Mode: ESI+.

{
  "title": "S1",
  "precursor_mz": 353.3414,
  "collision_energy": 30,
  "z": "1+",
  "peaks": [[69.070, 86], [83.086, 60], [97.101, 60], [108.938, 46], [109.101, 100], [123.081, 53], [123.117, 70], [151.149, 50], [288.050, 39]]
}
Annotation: The ion is C23H45O2+. tR 257 s.
Annotated peaks: m/z 69.070 C5H9+; m/z 83.086 C6H11+; m/z 97.101 C7H13+; m/z 109.101 C8H13+; m/z 123.081 C8H11O+; m/z 123.117 C9H15+; m/z 151.149 C11H19+

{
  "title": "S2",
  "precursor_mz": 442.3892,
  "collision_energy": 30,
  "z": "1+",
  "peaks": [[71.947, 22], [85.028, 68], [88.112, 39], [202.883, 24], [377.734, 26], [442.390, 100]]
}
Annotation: The ion is C26H52NO4+. tR 257 s.
Annotated peaks: m/z 85.028 C4H5O2+; m/z 88.112 C5H14N+; m/z 442.390 precursor

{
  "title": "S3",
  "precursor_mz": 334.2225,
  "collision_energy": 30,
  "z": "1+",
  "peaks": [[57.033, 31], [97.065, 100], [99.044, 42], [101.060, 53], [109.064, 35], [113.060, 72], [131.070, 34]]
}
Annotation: The ion is C16H32NO6+. tR 260 s.
Annotated peaks: m/z 57.033 C3H5O+; m/z 97.065 C6H9O+; m/z 99.044 C5H7O2+; m/z 101.060 C5H9O2+; m/z 109.064 C7H9O+; m/z 113.060 C6H9O2+; m/z 131.070 C6H11O3+

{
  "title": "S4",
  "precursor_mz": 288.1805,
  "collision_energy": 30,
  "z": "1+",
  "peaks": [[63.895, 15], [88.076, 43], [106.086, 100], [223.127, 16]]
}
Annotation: The ion is C14H26NO5+. tR 260 s.
Annotated peaks: m/z 88.076 C4H10NO+; m/z 106.086 C4H12NO2+

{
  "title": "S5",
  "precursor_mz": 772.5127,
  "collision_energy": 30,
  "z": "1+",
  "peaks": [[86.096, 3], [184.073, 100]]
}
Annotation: [M+H]+ of PS 35:3, C41H74NO10P. tR 260 s.
Annotated peaks: m/z 184.073 C5H15NO4P+

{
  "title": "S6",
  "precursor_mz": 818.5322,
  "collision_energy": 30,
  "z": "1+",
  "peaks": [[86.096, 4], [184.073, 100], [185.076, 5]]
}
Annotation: [M+H]+ of PC 38:8;O, C46H76NO9P. tR 260 s.
Annotated peaks: m/z 184.073 C5H15NO4P+

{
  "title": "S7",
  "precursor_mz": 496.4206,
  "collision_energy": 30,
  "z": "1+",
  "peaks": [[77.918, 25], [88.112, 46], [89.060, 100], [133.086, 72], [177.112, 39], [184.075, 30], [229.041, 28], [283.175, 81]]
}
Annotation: The ion is C26H58NO7+. tR 260 s.
Annotated peaks: m/z 283.175 C12H27O7+

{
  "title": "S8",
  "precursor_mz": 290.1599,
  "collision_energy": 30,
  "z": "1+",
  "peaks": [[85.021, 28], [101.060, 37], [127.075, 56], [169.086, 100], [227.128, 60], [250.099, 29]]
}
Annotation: The ion is C13H24NO6+. tR 262 s.
Annotated peaks: m/z 101.060 C5H9O2+; m/z 127.075 C7H11O2+; m/z 169.086 C9H13O3+; m/z 227.128 C12H19O4+ loss of CH5NO2

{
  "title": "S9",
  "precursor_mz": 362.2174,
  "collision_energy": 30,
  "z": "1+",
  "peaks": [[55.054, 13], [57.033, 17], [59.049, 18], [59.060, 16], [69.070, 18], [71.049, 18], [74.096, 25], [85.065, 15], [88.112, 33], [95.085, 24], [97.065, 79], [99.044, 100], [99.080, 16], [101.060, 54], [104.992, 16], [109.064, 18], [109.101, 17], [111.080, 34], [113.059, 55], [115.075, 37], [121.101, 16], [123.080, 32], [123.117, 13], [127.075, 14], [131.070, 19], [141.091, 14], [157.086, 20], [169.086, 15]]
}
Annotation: The ion is C17H32NO7+. tR 263 s.
Annotated peaks: m/z 55.054 C4H7+; m/z 57.033 C3H5O+; m/z 59.049 C3H7O+; m/z 69.070 C5H9+; m/z 71.049 C4H7O+; m/z 85.065 C5H9O+; m/z 95.085 C7H11+; m/z 97.065 C6H9O+; m/z 99.044 C5H7O2+; m/z 99.080 C6H11O+; m/z 101.060 C5H9O2+; m/z 109.064 C7H9O+; m/z 109.101 C8H13+; m/z 111.080 C7H11O+; m/z 113.059 C6H9O2+; m/z 115.075 C6H11O2+; m/z 121.101 C9H13+; m/z 123.080 C8H11O+; m/z 123.117 C9H15+; m/z 127.075 C7H11O2+; m/z 131.070 C6H11O3+; m/z 141.091 C8H13O2+; m/z 157.086 C8H13O3+; m/z 169.086 C9H13O3+

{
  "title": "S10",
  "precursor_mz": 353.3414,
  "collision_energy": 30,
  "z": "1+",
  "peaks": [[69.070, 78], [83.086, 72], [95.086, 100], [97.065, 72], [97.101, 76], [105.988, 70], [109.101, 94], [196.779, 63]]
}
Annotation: Ion C23H45O2+, likely [M+H]+ of C23H44O2; structure open. tR 263 s.
Annotated peaks: m/z 69.070 C5H9+; m/z 83.086 C6H11+; m/z 95.086 C7H11+; m/z 97.065 C6H9O+; m/z 97.101 C7H13+; m/z 109.101 C8H13+

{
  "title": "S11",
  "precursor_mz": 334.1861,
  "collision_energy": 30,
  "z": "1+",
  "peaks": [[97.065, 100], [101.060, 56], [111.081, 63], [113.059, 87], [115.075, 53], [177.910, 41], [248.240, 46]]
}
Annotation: The ion is C15H28NO7+. tR 264 s.
Annotated peaks: m/z 97.065 C6H9O+; m/z 101.060 C5H9O2+; m/z 111.081 C7H11O+; m/z 113.059 C6H9O2+; m/z 115.075 C6H11O2+

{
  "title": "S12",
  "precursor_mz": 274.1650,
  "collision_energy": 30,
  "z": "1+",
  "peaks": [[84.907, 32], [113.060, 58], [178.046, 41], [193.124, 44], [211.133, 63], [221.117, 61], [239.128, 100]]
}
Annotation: Ion C13H24NO5+, likely [M+NH4]+ of C13H20O5; structure open. tR 265 s.
Annotated peaks: m/z 113.060 C6H9O2+; m/z 211.133 C12H19O3+ loss of CH5NO2; m/z 221.117 C13H17O3+ loss of 2 H2O + NH3; m/z 239.128 C13H19O4+ loss of H2O + NH3

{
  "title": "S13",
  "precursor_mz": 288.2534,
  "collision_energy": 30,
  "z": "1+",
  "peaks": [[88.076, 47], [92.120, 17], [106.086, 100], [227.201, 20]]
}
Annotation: [M+H]+ of C16H33NO3: Lauryl diethanolamide, CCCCCCCCCCCC(=O)N(CCO)CCO, or an isomer much like it. Class: Fatty Acyls. tR 265 s.
Structure candidates for C16H33NO3 [M+H]+, most likely first: Lauryl diethanolamide, CCCCCCCCCCCC(=O)N(CCO)CCO 16%; something else 84%
Annotated peaks: m/z 88.076 C4H10NO+; m/z 106.086 C4H12NO2+

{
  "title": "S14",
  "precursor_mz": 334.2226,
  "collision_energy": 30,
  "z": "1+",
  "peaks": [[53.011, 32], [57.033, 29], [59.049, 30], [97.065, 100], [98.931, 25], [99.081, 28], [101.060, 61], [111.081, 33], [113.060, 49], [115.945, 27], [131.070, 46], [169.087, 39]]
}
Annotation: The ion is C16H32NO6+. tR 266 s.
Annotated peaks: m/z 57.033 C3H5O+; m/z 59.049 C3H7O+; m/z 97.065 C6H9O+; m/z 99.081 C6H11O+; m/z 101.060 C5H9O2+; m/z 111.081 C7H11O+; m/z 113.060 C6H9O2+; m/z 131.070 C6H11O3+

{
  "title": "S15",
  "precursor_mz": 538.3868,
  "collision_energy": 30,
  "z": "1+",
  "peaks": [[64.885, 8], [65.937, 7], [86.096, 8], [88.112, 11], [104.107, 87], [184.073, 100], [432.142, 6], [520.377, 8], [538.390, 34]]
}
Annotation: [M+H]+ of LPC 19:0, C27H56NO7P (rule-based lipid annotation). The spectrum gives chain length, not branching or attachment site. tR 266 s.
Annotated peaks: m/z 86.096 C5H12N+; m/z 88.112 C5H14N+; m/z 104.107 C5H14NO+; m/z 184.073 C5H15NO4P+; m/z 538.390 precursor

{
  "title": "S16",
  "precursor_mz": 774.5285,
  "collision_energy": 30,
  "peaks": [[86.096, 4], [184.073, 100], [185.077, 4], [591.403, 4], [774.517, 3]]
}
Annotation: Unassigned. tR 266 s.

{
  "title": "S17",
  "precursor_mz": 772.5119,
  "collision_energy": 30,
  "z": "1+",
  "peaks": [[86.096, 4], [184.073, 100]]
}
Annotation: Ion C41H75NO10P+, likely [M+H]+ of C41H74NO10P; structure open. Class: Glycerophospholipids. tR 266 s.
Annotated peaks: m/z 184.073 C5H15NO4P+

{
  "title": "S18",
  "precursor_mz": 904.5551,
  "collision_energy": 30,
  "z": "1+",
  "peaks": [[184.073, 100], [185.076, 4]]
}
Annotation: Unknown. tR 267 s.

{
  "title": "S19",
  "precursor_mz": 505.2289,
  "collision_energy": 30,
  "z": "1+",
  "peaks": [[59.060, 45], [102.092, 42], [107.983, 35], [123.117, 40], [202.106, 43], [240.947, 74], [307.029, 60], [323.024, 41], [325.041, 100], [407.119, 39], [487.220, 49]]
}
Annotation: No annotation. tR 267 s.

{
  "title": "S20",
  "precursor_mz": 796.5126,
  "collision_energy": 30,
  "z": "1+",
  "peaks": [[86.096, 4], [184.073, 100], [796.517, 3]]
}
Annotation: The ion is C43H75NO10P+. Class: Glycerophospholipids. tR 267 s.
Structure candidates for C43H75NO10P [M]+, most likely first: CCCc1cc(C)c(CCCCCCCCC(=O)OCC(COP(=O)(O)OCC[N+](C)(C)C)OC(=O)CCCCCCCCc2oc(CCC)c(C)c2C)o1 (in silico) 6%; CCCc1cc(C)c(CCCCCCCCC(=O)OC(COC(=O)CCCCCCCCc2oc(CCC)c(C)c2C)COP(=O)(O)OCC[N+](C)(C)C)o1 (in silico) 5%; something else 89%
Annotated peaks: m/z 184.073 C5H15NO4P+; m/z 796.517 precursor

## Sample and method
Source: Caenorhabditis elegans
MS platform: Thermo Orbitrap ID-X Tribrid
Run details: genotype: osm-8(dr170) ptr-23(dr180) double mutant; time: day 1 adult; method: positive mode lipidomics, C18; material: whole worms (day 1 adults); medium: NGM plates with OP50, 51 mM NaCl; chromatography: Reversed phase; Thermo Accucore Vanquish C18+ UHPLC (100 x 2.1mm, 1.5um)
Title: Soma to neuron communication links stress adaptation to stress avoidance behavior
